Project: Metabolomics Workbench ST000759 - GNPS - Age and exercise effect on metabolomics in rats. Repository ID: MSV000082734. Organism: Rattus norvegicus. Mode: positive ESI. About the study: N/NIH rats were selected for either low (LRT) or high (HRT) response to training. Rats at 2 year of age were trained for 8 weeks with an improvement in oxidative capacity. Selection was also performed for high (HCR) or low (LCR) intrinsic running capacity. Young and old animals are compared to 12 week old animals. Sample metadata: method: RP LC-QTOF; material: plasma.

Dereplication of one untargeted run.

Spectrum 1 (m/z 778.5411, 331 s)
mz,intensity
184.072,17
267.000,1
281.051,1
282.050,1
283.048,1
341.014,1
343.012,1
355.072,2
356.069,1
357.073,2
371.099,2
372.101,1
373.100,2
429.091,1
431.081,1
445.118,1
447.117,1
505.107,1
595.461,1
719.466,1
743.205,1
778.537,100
C44H77NO8P+; most likely C44H76NO8P as [M+H]+. No structure assigned. Likely class: Glycerophospholipids. (p = 0.93).
Peak formulas, by exact mass: 778.537 precursor | 355.072 C19H16O5P+ | 184.072 C5H15NO4P+

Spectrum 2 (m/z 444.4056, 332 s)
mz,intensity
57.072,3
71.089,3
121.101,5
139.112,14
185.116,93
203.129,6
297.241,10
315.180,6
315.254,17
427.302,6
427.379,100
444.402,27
C26H54NO4+; most likely C26H50O4 as [M+NH4]+. No structure assigned. Likely class: Fatty Acyls. (p = 1.00).
Peak formulas, by exact mass: 444.402 precursor | 427.379 C26H51O4+ (NH3 lost) | 315.254 C18H35O4+ | 203.129 C10H19O4+ | 185.116 C10H17O3+ | 139.112 C9H15O+ | 121.101 C9H13+
Possible structures for C26H50O4 [M+NH4]+ (probability): 0.30 Dioctyl sebacate, CCCCCCCCOC(=O)CCCCCCCCC(=O)OCCCCCCCC | 0.09 bis (2ethylhexyl) sebacate, CCCCC(CC)COC(=O)CCCCCCCCC(=O)OCC(CC)CCCC | 0.07 bis(6-methylheptyl) decanedioate, CC(C)CCCCCOC(=O)CCCCCCCCC(=O)OCCCCCC(C)C | 0.54 not listed

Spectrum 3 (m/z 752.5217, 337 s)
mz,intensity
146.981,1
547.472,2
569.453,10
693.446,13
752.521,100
C40H76NNaO8P+; most likely C40H76NO8P as [M+Na]+. No structure assigned. Likely class: Glycerophospholipids. (p = 0.98).
Peak formulas, by exact mass: 752.521 precursor | 693.446 C37H67NaO8P+ (C3H9N lost) | 146.981 C2H5NaO4P+

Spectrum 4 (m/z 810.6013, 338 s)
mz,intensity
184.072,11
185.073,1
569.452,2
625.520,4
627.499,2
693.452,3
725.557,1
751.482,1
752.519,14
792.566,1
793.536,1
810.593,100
phosphatidylcholine; PC 38:4; C46H84NO8P; [M+H]+.
Peak formulas, by exact mass: 810.593 precursor | 752.519 C42H75NO8P+ (C4H10 lost) | 184.072 C5H15NO4P+

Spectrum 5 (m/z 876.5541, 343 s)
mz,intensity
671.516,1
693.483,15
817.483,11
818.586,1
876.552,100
C50H80NNaO8P+; most likely C50H80NO8P as [M+Na]+. No structure assigned. Likely class: Glycerophospholipids. (p = 0.91).
Peak formulas, by exact mass: 876.552 precursor | 817.483 C47H71NaO8P+ (C3H9N lost)
